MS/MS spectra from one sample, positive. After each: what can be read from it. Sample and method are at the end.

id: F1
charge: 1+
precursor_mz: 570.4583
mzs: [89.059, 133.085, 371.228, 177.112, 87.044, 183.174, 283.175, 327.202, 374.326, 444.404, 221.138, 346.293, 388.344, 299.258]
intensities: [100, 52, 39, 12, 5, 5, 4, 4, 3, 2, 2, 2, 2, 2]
label: ["C4H9O2+", "C6H13O3+", "C16H35O9+", "C8H17O4+", "C4H7O2+", "C12H23O+", "C12H27O7+", "C14H31O8+", null, null, null, null, null, null]
Interpretation: Ion C29H64NO9+, likely [M+NH4]+ of C29H60O9; structure open. Likely class: Organooxygen compounds. RT = 9.5 min.
Ranked candidates for C29H60O9 [M+NH4]+: CCCCCCCCCCCC(C)OCCOCCOCCOCCOCCOCCOCCOCCO (0.26); CCCCCCCCCCCCCOCCOCCOCCOCCOCCOCCOCCOCCO (0.14); CCCCCCCCCCC(CC)OCCOCCOCCOCCOCCOCCOCCOCCO (in silico) (0.04); CCCCCCC(CCCCCC)OCCOCCOCCOCCOCCOCCOCCOCCO (in silico) (0.03); none of these (0.53)

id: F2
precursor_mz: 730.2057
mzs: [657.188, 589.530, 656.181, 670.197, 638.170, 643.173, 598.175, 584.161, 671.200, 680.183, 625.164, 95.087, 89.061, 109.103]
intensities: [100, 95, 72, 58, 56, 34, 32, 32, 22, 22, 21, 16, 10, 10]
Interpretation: Not annotated. RT = 9.5 min

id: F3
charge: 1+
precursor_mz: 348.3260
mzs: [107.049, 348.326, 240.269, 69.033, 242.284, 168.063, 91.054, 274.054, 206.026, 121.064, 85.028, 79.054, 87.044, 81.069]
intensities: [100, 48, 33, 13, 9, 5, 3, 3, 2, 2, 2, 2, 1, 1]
label: ["C7H7O+", "C23H42NO+ precursor", "C16H34N+", "C4H5O+", "C16H36N+", null, null, null, null, null, null, null, null, null]
Interpretation: The ion is C23H42NO+. RT = 9.6 min

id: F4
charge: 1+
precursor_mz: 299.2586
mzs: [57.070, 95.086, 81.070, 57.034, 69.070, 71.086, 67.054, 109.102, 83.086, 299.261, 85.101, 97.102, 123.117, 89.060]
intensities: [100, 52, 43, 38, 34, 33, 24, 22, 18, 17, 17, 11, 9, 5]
label: ["C4H9+", "C7H11+", "C6H9+", "C3H5O+", "C5H9+", "C5H11+", "C5H7+", "C8H13+", "C6H11+", "C18H35O3+ precursor", "C6H13+", "C7H13+", "C9H15+", null]
Interpretation: The ion is C18H35O3+. Likely class: Glycerolipids. RT = 9.6 min

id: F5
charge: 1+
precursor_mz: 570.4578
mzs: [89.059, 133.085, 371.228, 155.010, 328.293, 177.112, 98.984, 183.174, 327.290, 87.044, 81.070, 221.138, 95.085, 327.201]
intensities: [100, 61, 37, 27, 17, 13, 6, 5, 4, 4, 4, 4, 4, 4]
label: ["C4H9O2+", "C6H13O3+", "C16H35O9+", null, null, "C8H17O4+", null, "C12H23O+", null, "C4H7O2+", null, null, null, null]
Interpretation: Ion C29H64NO9+, likely [M+NH4]+ of C29H60O9; structure open. Likely class: Organooxygen compounds. RT = 9.6 min.
Ranked candidates for C29H60O9 [M+NH4]+: CCCCCCCCCCCC(C)OCCOCCOCCOCCOCCOCCOCCOCCO (0.26); CCCCCCCCCCCCCOCCOCCOCCOCCOCCOCCOCCOCCO (0.14); CCCCCCCCCCC(CC)OCCOCCOCCOCCOCCOCCOCCOCCO (in silico) (0.04); CCCCCCC(CCCCCC)OCCOCCOCCOCCOCCOCCOCCOCCO (in silico) (0.03); none of these (0.53)

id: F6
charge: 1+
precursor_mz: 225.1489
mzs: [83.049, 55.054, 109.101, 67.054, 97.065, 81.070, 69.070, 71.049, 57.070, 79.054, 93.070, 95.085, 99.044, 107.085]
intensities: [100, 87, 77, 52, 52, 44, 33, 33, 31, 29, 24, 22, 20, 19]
label: ["C5H7O+", "C4H7+", "C8H13+", "C5H7+", "C6H9O+", "C6H9+", "C5H9+", "C4H7O+", "C4H9+", "C6H7+", "C7H9+", "C7H11+", "C5H7O2+", "C8H11+"]
Interpretation: Ion C13H21O3+, likely [M+H]+ of C13H20O3; structure open. RT = 9.6 min

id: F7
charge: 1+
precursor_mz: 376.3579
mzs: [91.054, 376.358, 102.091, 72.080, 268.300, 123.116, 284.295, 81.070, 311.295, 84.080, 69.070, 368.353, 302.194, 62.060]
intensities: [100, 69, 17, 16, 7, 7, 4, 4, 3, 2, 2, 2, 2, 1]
label: ["C7H7+", "C25H46NO+ precursor", "C5H12NO+", "C4H10N+", "C18H38N+", "C9H15+", "C18H38NO+ (loss of C7H8)", null, null, null, null, null, null, null]
Interpretation: The ion is C25H46NO+. Likely class: Benzene and substituted derivatives. RT = 9.6 min

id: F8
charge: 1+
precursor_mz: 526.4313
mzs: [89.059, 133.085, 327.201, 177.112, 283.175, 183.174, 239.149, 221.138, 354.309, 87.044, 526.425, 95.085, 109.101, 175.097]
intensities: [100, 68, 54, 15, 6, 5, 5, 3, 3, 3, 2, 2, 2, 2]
label: [null, null, "C14H31O8+", null, "C12H27O7+", "C12H23O+", "C10H23O6+", null, null, null, "C27H60NO8+ precursor", null, null, null]
Interpretation: Ion C27H60NO8+, likely [M+NH4]+ of C27H56O8; structure open. Likely class: Organooxygen compounds. RT = 9.7 min.
Ranked candidates for C27H56O8 [M+NH4]+: CCCCCCCCCCCCCOCCOCCOCCOCCOCCOCCOCCO (0.19); CCCCCCCCCCCC(C)OCCOCCOCCOCCOCCOCCOCCO (in silico) (0.10); none of these (0.71)

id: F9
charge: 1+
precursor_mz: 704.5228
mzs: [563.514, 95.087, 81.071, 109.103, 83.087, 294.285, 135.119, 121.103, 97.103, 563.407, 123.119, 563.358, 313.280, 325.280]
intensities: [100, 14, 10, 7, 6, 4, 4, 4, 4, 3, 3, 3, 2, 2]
label: ["C33H72O4P+", null, null, null, null, null, null, null, null, null, null, null, null, null]
Interpretation: The ion is C38H75NO8P+. Likely class: Glycerophospholipids. RT = 9.7 min

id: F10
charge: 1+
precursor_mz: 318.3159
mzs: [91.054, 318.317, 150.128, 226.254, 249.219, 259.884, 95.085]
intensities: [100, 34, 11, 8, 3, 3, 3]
label: ["C7H7+", "C22H40N+ precursor", "C10H16N+", null, null, null, null]
Interpretation: The ion is C22H40N+. Likely class: Benzene and substituted derivatives. RT = 9.7 min.
Ranked candidates for C22H40N [M]+: Benzalkonium, CCCCCCCCCCCCC[N+](C)(C)Cc1ccccc1 (0.20); CCCCCCCCCCC(C)[N+](C)(CC)Cc1ccccc1 (in silico) (0.06); none of these (0.74)

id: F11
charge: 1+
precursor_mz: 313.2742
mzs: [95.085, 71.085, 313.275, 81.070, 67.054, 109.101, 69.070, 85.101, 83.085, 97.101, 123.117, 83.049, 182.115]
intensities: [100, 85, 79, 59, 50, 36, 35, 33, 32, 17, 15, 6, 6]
label: ["C7H11+", "C5H11+", "C19H37O3+ precursor", "C6H9+", "C5H7+", "C8H13+", "C5H9+", "C6H13+", "C6H11+", "C7H13+", "C9H15+", "C5H7O+", null]
Interpretation: The ion is C19H37O3+. Likely class: Glycerolipids. RT = 9.7 min

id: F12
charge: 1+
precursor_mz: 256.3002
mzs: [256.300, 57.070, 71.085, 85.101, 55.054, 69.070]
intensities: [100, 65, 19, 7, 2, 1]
label: ["C17H38N+ precursor", "C4H9+", "C5H11+", "C6H13+", null, null]
Interpretation: The ion is C17H38N+. Likely class: Organonitrogen compounds. RT = 9.7 min

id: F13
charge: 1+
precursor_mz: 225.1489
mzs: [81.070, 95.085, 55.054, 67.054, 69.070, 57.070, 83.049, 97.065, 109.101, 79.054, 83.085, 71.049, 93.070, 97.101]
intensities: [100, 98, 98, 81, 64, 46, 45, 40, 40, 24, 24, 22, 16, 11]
label: ["C6H9+", "C7H11+", "C4H7+", "C5H7+", "C5H9+", "C4H9+", "C5H7O+", "C6H9O+", "C8H13+", "C6H7+", "C6H11+", "C4H7O+", "C7H9+", "C7H13+"]
Interpretation: The ion is C13H21O3+. RT = 9.7 min

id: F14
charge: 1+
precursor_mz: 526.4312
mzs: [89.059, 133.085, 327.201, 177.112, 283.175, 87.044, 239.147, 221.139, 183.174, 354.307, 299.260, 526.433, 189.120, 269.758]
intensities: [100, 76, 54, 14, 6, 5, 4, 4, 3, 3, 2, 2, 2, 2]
label: [null, null, "C14H31O8+", null, "C12H27O7+", "C4H7O2+", null, null, null, null, null, "C27H60NO8+ precursor", null, null]
Interpretation: Ion C27H60NO8+, likely [M+NH4]+ of C27H56O8; structure open. Likely class: Organooxygen compounds. RT = 9.7 min.
Ranked candidates for C27H56O8 [M+NH4]+: CCCCCCCCCCCCCOCCOCCOCCOCCOCCOCCOCCO (0.19); CCCCCCCCCCCC(C)OCCOCCOCCOCCOCCOCCOCCO (in silico) (0.10); none of these (0.71)

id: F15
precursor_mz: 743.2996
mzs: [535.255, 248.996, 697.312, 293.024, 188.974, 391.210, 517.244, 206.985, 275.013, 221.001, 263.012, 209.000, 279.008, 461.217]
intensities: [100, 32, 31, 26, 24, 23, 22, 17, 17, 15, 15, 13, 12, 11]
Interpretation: No annotation. RT = 9.7 min

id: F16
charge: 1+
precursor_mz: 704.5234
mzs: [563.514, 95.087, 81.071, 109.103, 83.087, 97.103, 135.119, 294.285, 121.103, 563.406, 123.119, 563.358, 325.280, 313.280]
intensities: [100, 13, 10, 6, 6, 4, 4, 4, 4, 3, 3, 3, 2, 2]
label: ["C33H72O4P+", null, null, null, null, null, null, null, null, null, null, null, null, null]
Interpretation: The ion is C38H75NO8P+. Likely class: Glycerophospholipids. RT = 9.7 min

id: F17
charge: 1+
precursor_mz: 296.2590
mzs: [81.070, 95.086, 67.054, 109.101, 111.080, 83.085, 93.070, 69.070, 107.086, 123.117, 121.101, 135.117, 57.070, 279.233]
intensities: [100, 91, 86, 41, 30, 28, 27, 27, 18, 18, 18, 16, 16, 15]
label: ["C6H9+", "C7H11+", "C5H7+", "C8H13+", "C7H11O+", "C6H11+", "C7H9+", "C5H9+", "C8H11+", "C9H15+", "C9H13+", "C10H15+", "C4H9+", null]
Interpretation: The ion is C18H34NO2+. RT = 9.8 min

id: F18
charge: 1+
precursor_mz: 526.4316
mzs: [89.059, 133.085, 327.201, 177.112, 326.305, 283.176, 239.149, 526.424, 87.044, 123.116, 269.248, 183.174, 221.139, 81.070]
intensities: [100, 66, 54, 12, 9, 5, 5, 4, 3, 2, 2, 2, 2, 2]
label: [null, null, "C14H31O8+", null, null, "C12H27O7+", "C10H23O6+", null, null, null, null, null, null, null]
Interpretation: Ion C27H60NO8+, likely [M+NH4]+ of C27H56O8; structure open. Likely class: Organooxygen compounds. RT = 9.9 min.
Ranked candidates for C27H56O8 [M+NH4]+: CCCCCCCCCCCCCOCCOCCOCCOCCOCCOCCOCCO (0.19); CCCCCCCCCCCC(C)OCCOCCOCCOCCOCCOCCOCCO (in silico) (0.10); none of these (0.71)

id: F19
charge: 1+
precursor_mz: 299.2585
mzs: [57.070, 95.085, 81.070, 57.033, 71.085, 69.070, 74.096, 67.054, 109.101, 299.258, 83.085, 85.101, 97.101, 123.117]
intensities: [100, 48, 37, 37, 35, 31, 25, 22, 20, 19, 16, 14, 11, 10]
label: ["C4H9+", "C7H11+", "C6H9+", "C3H5O+", "C5H11+", "C5H9+", null, "C5H7+", "C8H13+", "C18H35O3+ precursor", "C6H11+", "C6H13+", "C7H13+", "C9H15+"]
Interpretation: The ion is C18H35O3+. Likely class: Glycerolipids. May be an in-source fragment. RT = 9.9 min

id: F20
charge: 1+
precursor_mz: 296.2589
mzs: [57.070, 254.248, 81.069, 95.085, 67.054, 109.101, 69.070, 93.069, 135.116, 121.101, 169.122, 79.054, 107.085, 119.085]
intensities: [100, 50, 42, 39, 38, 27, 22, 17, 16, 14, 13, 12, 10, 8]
label: ["C4H9+", "C16H32NO+ (loss of C2H2O)", "C6H9+", "C7H11+", "C5H7+", "C8H13+", "C5H9+", "C7H9+", "C10H15+", "C9H13+", "C10H17O2+", "C6H7+", "C8H11+", "C9H11+"]
Interpretation: The ion is C18H34NO2+. RT = 9.9 min

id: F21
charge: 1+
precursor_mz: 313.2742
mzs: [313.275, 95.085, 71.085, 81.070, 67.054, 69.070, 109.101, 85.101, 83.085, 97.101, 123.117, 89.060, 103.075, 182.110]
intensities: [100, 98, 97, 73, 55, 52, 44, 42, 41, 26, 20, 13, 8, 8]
label: ["C19H37O3+ precursor", "C7H11+", "C5H11+", "C6H9+", "C5H7+", "C5H9+", "C8H13+", "C6H13+", "C6H11+", "C7H13+", "C9H15+", null, "C5H11O2+", null]
Interpretation: The ion is C19H37O3+. Likely class: Glycerolipids. RT = 9.9 min

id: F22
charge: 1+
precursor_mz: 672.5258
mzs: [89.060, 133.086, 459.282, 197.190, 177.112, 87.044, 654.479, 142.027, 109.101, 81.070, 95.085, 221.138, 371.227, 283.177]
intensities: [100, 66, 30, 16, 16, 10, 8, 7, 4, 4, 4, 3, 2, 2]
label: ["C4H9O2+", "C6H13O3+", "C20H43O11+", "C13H25O+", "C8H17O4+", "C4H7O2+", null, null, null, null, null, null, null, null]
Interpretation: Ion C34H74NO11+, likely [M+NH4]+ of C34H70O11; structure open. Likely class: Organooxygen compounds. RT = 10.0 min.
Ranked candidates for C34H70O11 [M+NH4]+: CCCCCCCCCCCCCCOCCOCCOCCOCCOCCOCCOCCOCCOCCOCCO (0.28); CCCCCCCCCCCCC(C)OCCOCCOCCOCCOCCOCCOCCOCCOCCOCCO (in silico) (0.05); none of these (0.67)

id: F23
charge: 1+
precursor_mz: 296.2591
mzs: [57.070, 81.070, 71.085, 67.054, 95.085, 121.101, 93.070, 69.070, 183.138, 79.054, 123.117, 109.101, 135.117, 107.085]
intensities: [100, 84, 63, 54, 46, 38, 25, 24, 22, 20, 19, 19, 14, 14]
label: ["C4H9+", "C6H9+", "C5H11+", "C5H7+", "C7H11+", "C9H13+", "C7H9+", "C5H9+", "C11H19O2+", "C6H7+", "C9H15+", "C8H13+", "C10H15+", "C8H11+"]
Interpretation: The ion is C18H34NO2+. RT = 10.0 min

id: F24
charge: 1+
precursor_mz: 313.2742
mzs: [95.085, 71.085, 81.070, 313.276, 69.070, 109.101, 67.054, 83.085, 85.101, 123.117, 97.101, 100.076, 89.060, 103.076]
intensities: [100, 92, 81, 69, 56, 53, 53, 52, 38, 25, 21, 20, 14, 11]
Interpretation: Unknown. RT = 10.0 min

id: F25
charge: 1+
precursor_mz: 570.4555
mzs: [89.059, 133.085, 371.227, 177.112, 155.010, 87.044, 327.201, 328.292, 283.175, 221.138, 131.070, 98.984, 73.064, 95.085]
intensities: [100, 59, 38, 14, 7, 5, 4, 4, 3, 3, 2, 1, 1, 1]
label: ["C4H9O2+", "C6H13O3+", "C16H35O9+", "C8H17O4+", null, "C4H7O2+", "C14H31O8+", null, null, null, null, null, null, null]
Interpretation: Ion C29H64NO9+, likely [M+NH4]+ of C29H60O9; structure open. Likely class: Organooxygen compounds. RT = 10.0 min.
Ranked candidates for C29H60O9 [M+NH4]+: CCCCCCCCCCCC(C)OCCOCCOCCOCCOCCOCCOCCOCCO (0.26); CCCCCCCCCCCCCOCCOCCOCCOCCOCCOCCOCCOCCO (0.14); CCCCCCCCCCC(CC)OCCOCCOCCOCCOCCOCCOCCOCCO (in silico) (0.04); CCCCCCC(CCCCCC)OCCOCCOCCOCCOCCOCCOCCOCCO (in silico) (0.03); none of these (0.53)

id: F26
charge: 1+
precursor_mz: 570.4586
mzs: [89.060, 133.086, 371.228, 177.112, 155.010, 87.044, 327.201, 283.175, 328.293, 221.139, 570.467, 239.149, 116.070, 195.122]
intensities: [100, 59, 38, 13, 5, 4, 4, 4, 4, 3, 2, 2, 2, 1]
label: ["C4H9O2+", "C6H13O3+", "C16H35O9+", "C8H17O4+", null, "C4H7O2+", null, null, null, null, null, null, null, null]
Interpretation: Ion C29H64NO9+, likely [M+NH4]+ of C29H60O9; structure open. Likely class: Organooxygen compounds. RT = 10.1 min.
Ranked candidates for C29H60O9 [M+NH4]+: CCCCCCCCCCCC(C)OCCOCCOCCOCCOCCOCCOCCOCCO (0.26); CCCCCCCCCCCCCOCCOCCOCCOCCOCCOCCOCCOCCO (0.14); CCCCCCCCCCC(CC)OCCOCCOCCOCCOCCOCCOCCOCCO (in silico) (0.04); CCCCCCC(CCCCCC)OCCOCCOCCOCCOCCOCCOCCOCCO (in silico) (0.03); none of these (0.53)

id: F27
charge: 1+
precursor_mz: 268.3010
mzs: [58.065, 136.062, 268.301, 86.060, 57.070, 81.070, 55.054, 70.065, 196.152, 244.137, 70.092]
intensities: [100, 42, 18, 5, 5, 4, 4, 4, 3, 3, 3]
label: ["C3H8N+", null, "C18H38N+ precursor", null, "C4H9+", "C6H9+", null, null, null, null, null]
Interpretation: The ion is C18H38N+. May be an in-source fragment. RT = 10.1 min

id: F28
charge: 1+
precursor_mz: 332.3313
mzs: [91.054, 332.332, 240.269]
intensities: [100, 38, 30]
label: ["C7H7+", "C23H42N+ precursor", "C16H34N+ (loss of C7H8)"]
Interpretation: Benzyl-dimethyl-tetradecylammonium, CCCCCCCCCCCCCC[N+](C)(C)Cc1ccccc1 or a close isomer (C23H42N, [M]+). Likely class: Benzene and substituted derivatives. RT = 10.1 min.
Ranked candidates for C23H42N [M]+: Benzyl-dimethyl-tetradecylammonium, CCCCCCCCCCCCCC[N+](C)(C)Cc1ccccc1 (0.97); none of these (0.03)

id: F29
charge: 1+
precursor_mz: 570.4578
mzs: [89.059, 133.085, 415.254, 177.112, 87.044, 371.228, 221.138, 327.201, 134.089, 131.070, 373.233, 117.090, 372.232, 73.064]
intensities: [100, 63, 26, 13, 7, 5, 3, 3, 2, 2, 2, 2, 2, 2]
label: ["C4H9O2+", "C6H13O3+", null, "C8H17O4+", "C4H7O2+", "C16H35O9+", null, null, null, null, null, null, null, null]
Interpretation: Ion C29H64NO9+, likely [M+NH4]+ of C29H60O9; structure open. Likely class: Organooxygen compounds. RT = 10.1 min.
Ranked candidates for C29H60O9 [M+NH4]+: CCCCCCCCCCCC(C)OCCOCCOCCOCCOCCOCCOCCOCCO (0.26); CCCCCCCCCCCCCOCCOCCOCCOCCOCCOCCOCCOCCO (0.14); CCCCCCCCCCC(CC)OCCOCCOCCOCCOCCOCCOCCOCCO (in silico) (0.04); CCCCCCC(CCCCCC)OCCOCCOCCOCCOCCOCCOCCOCCO (in silico) (0.03); none of these (0.53)

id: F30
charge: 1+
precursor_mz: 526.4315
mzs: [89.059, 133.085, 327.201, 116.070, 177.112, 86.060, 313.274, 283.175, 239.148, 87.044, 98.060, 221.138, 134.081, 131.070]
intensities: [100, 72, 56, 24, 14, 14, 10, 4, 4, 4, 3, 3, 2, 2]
label: [null, null, "C14H31O8+", null, null, null, null, "C12H27O7+", null, null, null, null, null, null]
Interpretation: The ion is C27H60NO8+. Likely class: Organooxygen compounds. RT = 10.1 min

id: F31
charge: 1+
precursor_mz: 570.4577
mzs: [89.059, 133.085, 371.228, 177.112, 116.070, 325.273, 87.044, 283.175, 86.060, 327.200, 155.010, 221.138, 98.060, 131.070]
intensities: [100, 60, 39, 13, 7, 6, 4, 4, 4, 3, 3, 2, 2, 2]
label: ["C4H9O2+", "C6H13O3+", "C16H35O9+", "C8H17O4+", null, null, "C4H7O2+", "C12H27O7+", null, null, null, null, null, null]
Interpretation: Ion C29H64NO9+, likely [M+NH4]+ of C29H60O9; structure open. Likely class: Organooxygen compounds. RT = 10.1 min.
Ranked candidates for C29H60O9 [M+NH4]+: CCCCCCCCCCCC(C)OCCOCCOCCOCCOCCOCCOCCOCCO (0.26); CCCCCCCCCCCCCOCCOCCOCCOCCOCCOCCOCCOCCO (0.14); CCCCCCCCCCC(CC)OCCOCCOCCOCCOCCOCCOCCOCCO (in silico) (0.04); CCCCCCC(CCCCCC)OCCOCCOCCOCCOCCOCCOCCOCCO (in silico) (0.03); none of these (0.53)

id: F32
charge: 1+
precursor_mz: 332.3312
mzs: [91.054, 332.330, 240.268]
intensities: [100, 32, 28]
label: ["C7H7+", "C23H42N+ precursor", "C16H34N+ (loss of C7H8)"]
Interpretation: Benzyl-dimethyl-tetradecylammonium, CCCCCCCCCCCCCC[N+](C)(C)Cc1ccccc1 or a close isomer (C23H42N, [M]+). Likely class: Benzene and substituted derivatives. RT = 10.2 min.
Ranked candidates for C23H42N [M]+: Benzyl-dimethyl-tetradecylammonium, CCCCCCCCCCCCCC[N+](C)(C)Cc1ccccc1 (0.97); none of these (0.03)

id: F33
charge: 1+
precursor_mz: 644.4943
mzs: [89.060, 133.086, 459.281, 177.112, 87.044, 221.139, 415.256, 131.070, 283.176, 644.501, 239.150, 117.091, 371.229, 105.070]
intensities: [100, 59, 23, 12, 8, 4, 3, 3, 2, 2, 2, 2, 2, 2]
label: ["C4H9O2+", "C6H13O3+", "C20H43O11+", "C8H17O4+", "C4H7O2+", null, null, null, null, "C32H70NO11+ precursor", null, null, null, null]
Interpretation: Ion C32H70NO11+, likely [M+NH4]+ of C32H66O11; structure open. Likely class: Organooxygen compounds. RT = 10.2 min.
Ranked candidates for C32H66O11 [M+NH4]+: CCCCCCCCCCCCOCCOCCOCCOCCOCCOCCOCCOCCOCCOCCO (0.37); CC(C)CC(C)CC(CC(C)C)OCCOCCOCCOCCOCCOCCOCCOCCOCCOCCO (0.06); CCCCCCCCCCC(C)OCCOCCOCCOCCOCCOCCOCCOCCOCCOCCO (in silico) (0.04); none of these (0.53)

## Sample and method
Organism: Streptomyces coelicolor
Acquired on: Orbitrap ID-X
Study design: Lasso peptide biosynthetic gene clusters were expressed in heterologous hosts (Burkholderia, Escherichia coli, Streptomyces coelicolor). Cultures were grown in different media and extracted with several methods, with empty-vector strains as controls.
Method: Orbitrap ID-X LC-MS/MS
Extract: butanol
Study: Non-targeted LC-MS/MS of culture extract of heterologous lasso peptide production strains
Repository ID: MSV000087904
